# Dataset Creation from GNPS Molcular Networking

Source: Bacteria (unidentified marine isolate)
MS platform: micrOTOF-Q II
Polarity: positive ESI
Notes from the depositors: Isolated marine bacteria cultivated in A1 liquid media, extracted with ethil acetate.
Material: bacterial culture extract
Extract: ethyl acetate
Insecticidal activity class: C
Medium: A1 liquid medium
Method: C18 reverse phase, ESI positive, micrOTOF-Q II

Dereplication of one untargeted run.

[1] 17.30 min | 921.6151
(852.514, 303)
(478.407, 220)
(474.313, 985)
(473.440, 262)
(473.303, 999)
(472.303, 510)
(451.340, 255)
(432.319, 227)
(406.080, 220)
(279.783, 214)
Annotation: The ion is C52H86N2NaO10+. Another ion of the same compound would help confirm this.

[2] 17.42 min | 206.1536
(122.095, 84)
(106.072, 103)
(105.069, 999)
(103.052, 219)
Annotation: The ion is C13H20NO+.
Annotated peaks: 103.052 C8H7+; 105.069 C8H9+; 122.095 C8H12N+

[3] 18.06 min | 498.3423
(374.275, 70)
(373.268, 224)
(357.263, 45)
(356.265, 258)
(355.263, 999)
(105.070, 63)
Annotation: C27H48NO7+; most likely C27H44O7 as [M+NH4]+. No structure assigned. Class: Steroids and steroid derivatives.
Structure candidates for C27H44O7 [M+NH4]+, most likely first: CCOC(=O)OC1CCC2(C)C(C1)CC(O)C1C2CC(O)C2(C)C(C(C)CCC(=O)O)CCC12: 0.22; something else: 0.78
Annotated peaks: 105.070 C8H9+; 355.263 C24H35O2+; 357.263 C20H37O5+; 373.268 C24H37O3+

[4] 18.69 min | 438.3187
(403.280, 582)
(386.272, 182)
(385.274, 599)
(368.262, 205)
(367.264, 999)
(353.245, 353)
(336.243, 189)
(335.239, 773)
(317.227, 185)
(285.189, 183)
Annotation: C25H44NO5+; most likely C25H40O5 as [M+NH4]+. No structure assigned. Class: Steroids and steroid derivatives.
Structure candidates for C25H40O5 [M+NH4]+, most likely first: COC(=O)CCC(C)C1CCC2C3C(=O)CC4CC(O)CCC4(C)C3CC(O)C12C: 0.43; something else: 0.57
Annotated peaks: 317.227 C17H33O5+; 335.239 C24H31O+; 353.245 C24H33O2+; 367.264 C25H35O2+; 385.274 C25H37O3+; 403.280 C25H39O4+

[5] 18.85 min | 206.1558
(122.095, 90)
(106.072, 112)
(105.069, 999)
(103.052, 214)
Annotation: The ion is C13H20NO+.
Annotated peaks: 103.052 C8H7+; 105.069 C8H9+; 122.095 C8H12N+

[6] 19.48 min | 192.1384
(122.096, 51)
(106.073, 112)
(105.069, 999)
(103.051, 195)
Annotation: The ion is C12H18NO+.
Annotated peaks: 105.069 C8H9+; 122.096 C8H12N+

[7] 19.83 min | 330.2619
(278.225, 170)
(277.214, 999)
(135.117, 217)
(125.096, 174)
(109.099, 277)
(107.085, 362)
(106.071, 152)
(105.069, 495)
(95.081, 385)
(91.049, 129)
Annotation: C18H36NO4+; most likely C18H32O4 as [M+NH4]+. No structure assigned.
Annotated peaks: 105.069 C8H9+; 107.085 C8H11+; 109.099 C8H13+; 125.096 C8H13O+; 135.117 C10H15+; 277.214 C18H29O2+

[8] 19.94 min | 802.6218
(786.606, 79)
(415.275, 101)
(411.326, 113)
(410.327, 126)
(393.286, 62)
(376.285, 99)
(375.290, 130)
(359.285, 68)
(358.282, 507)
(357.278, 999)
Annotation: The ion is C48H84NO8+. Another ion of the same compound would help confirm this.
Annotated peaks: 357.278 C24H37O2+; 376.285 C23H38NO3+; 410.327 C24H44NO4+; 411.326 C28H43O2+

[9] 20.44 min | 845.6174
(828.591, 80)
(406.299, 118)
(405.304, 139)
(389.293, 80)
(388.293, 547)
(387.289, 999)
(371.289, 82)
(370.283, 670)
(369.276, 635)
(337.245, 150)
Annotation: The ion is C50H85O10+. Class: Steroids and steroid derivatives.
Structure candidates for C25H42O5 [2M+H]+, most likely first: Cholic Acid, Methyl Ester, COC(=O)CCC(C)C1CCC2C3C(O)CC4CC(O)CCC4(C)C3CC(O)C12C: 0.20; COC(=O)CCC(C)C1CCC2C3C(O)CC4(O)CC(O)CCC4(C)C3CCC12C: 0.04; something else: 0.76
Annotated peaks: 369.276 C25H37O2+; 387.289 C25H39O3+

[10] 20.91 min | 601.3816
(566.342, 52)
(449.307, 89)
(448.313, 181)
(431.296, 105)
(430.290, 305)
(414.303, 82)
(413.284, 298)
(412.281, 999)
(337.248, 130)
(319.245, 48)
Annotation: C34H53N2O7+; most likely C34H49NO7 as [M+NH4]+. No structure assigned. Class: Steroids and steroid derivatives.
Structure candidates for C34H49NO7 [M+NH4]+, most likely first: CC(CCC(=O)NCC(=O)O)C1CCC2C3C(O)CC4CC(OC(=O)Cc5ccccc5)CCC4(C)C3CC(O)C12C (in silico): 0.09; CC(CCC(=O)NCC(=O)O)C1CCC2C3C(O)CC4CC(O)CCC4(C)C3CC(OC(=O)Cc3ccccc3)C12C (in silico): 0.05; something else: 0.86
Annotated peaks: 319.245 C17H35O5+; 412.281 C26H38NO3+; 414.303 C26H40NO3+; 449.307 C30H41O3+; 566.342 C34H48NO6+

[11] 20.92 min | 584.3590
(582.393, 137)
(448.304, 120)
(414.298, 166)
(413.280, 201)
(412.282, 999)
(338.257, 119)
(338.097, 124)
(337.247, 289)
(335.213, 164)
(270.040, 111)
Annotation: The ion is C34H50NO7+. Another ion of the same compound would help confirm this.
Annotated peaks: 270.040 C14H8NO5+; 337.247 C24H33O+; 412.282 C26H38NO3+; 414.298 C26H40NO3+; 448.304 C26H42NO5+

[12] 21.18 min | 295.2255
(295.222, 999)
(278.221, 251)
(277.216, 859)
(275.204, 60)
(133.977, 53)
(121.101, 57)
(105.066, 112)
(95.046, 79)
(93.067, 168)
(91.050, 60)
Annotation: C18H31O3+; most likely C18H30O3 as [M+H]+. No structure assigned.
Annotated peaks: 121.101 C9H13+; 277.216 C18H29O2+; 295.222 precursor

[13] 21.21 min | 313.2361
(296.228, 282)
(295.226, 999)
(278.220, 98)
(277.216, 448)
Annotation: C18H33O4+; most likely C18H32O4 as [M+H]+. No structure assigned.
Annotated peaks: 277.216 C18H29O2+; 295.226 C18H31O3+

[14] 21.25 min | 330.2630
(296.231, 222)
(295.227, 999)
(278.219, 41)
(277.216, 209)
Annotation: C18H36NO4+; most likely C18H32O4 as [M+NH4]+. No structure assigned.
Structure candidates for C18H32O4 [M+NH4]+, most likely first: 10,13-dioxooctadecanoic acid, CCCCCC(=O)CCC(=O)CCCCCCCCC(=O)O: 0.16; CCCCCC1OC1CC1OC1CCCCCCCC(=O)O: 0.06; something else: 0.78
Annotated peaks: 277.216 C18H29O2+; 295.227 C18H31O3+

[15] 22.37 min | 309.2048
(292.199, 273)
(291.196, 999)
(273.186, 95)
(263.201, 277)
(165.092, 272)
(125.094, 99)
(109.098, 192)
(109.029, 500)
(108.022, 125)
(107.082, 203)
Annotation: Tentative composition C18H29O4+.
Annotated peaks: 109.029 C6H5O2+; 125.094 C8H13O+; 165.092 C10H13O2+; 263.201 C17H27O2+; 273.186 C18H25O2+; 291.196 C18H27O3+

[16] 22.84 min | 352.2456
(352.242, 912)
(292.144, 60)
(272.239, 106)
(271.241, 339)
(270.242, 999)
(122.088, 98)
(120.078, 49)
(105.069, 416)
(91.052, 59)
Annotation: The ion is C18H35NNaO4+. Another ion of the same compound would help confirm this.
Annotated peaks: 105.069 C8H9+; 120.078 C6H11NNa+; 270.242 C16H32NO2+; 352.242 precursor

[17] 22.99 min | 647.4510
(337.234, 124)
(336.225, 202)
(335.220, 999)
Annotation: The ion is C36H64NaO8+.

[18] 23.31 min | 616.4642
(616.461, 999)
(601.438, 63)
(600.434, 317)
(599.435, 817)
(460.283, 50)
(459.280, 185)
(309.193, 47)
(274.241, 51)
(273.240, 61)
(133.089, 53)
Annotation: The ion is C30H66NO11+. Class: Organooxygen compounds.
Annotated peaks: 273.240 C16H33O3+; 459.280 C20H43O11+; 599.435 C30H63O11+; 600.434 C29H62NO11+; 616.461 precursor

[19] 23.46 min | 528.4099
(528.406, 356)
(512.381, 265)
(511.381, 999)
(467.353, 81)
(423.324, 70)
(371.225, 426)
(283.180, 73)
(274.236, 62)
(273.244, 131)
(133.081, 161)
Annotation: The ion is C26H58NO9+. Class: Organooxygen compounds.
Annotated peaks: 274.236 C15H32NO3+; 371.225 C16H35O9+; 467.353 C24H51O8+; 511.381 C26H55O9+; 512.381 C25H54NO9+; 528.406 precursor

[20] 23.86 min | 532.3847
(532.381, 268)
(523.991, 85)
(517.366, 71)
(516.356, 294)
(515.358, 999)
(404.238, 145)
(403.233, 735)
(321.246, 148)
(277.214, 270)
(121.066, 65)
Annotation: The ion is C28H54NO8+. Class: Benzene and substituted derivatives.
Annotated peaks: 121.066 C8H9O+; 277.214 C18H29O2+; 403.233 C20H35O8+; 515.358 C28H51O8+; 516.356 C27H50NO8+; 532.381 precursor

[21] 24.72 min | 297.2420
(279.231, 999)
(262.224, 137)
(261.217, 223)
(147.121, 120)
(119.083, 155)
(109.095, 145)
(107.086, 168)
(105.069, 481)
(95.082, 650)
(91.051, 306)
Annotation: The ion is C18H33O3+.
Annotated peaks: 105.069 C8H9+; 107.086 C8H11+; 119.083 C9H11+; 261.217 C18H29O+; 279.231 C18H31O2+

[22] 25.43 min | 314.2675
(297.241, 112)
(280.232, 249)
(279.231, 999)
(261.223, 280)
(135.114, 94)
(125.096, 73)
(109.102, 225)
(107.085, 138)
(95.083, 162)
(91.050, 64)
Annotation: C18H36NO3+; most likely C18H32O3 as [M+NH4]+. No structure assigned. Class: Fatty Acyls.
Annotated peaks: 107.085 C8H11+; 109.102 C8H13+; 125.096 C8H13O+; 261.223 C18H29O+; 279.231 C18H31O2+; 297.241 C18H33O3+

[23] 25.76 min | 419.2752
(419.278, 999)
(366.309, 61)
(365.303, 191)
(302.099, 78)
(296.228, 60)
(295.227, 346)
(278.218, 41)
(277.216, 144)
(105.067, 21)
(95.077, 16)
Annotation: C23H40NaO5+; most likely C23H40O5 as [M+Na]+. No structure assigned. Another ion of the same compound would help confirm this.
Annotated peaks: 295.227 C18H31O3+; 419.278 precursor

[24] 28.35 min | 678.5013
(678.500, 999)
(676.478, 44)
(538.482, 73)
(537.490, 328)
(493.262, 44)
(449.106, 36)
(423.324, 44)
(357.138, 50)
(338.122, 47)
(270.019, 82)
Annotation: Unknown.

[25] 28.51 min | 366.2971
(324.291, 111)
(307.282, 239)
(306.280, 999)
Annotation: C22H40NO3+; most likely C22H39NO3 as [M+H]+. No structure assigned. Class: Fatty Acyls.
Structure candidates for C22H39NO3 [M+H]+, most likely first: CCCCCC=CCC=CCCCCCCCC(=O)NCCOC(C)=O (in silico): 0.16; something else: 0.84
Annotated peaks: 306.280 C20H36NO+; 324.291 C20H38NO2+

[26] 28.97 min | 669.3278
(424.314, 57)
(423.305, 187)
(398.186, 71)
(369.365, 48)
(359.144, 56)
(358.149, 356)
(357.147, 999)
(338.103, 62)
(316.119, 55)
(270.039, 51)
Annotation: No annotation.

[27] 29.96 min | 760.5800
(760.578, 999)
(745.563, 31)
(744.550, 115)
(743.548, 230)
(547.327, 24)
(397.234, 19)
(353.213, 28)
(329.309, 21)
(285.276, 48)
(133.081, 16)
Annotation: The ion is C38H82NO13+. Class: Organooxygen compounds.
Annotated peaks: 285.276 C18H37O2+; 397.234 C25H33O4+; 547.327 C24H51O13+; 743.548 C38H79O13+; 760.578 precursor

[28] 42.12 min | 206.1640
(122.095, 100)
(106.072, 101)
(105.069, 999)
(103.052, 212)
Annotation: C12H20N3+; most likely C12H19N3 as [M+H]+. No structure assigned.
Structure candidates for C12H19N3 [M+H]+, most likely first: 1-(2-phenylethyl)-2-propylguanidine, CCCN=C(N)NCCc1ccccc1: 0.08; 2-(2-phenylethyl)-1-propan-2-ylguanidine, CC(C)NC(N)=NCCc1ccccc1: 0.06; something else: 0.86
Annotated peaks: 103.052 C8H7+; 105.069 C8H9+; 122.095 C8H12N+
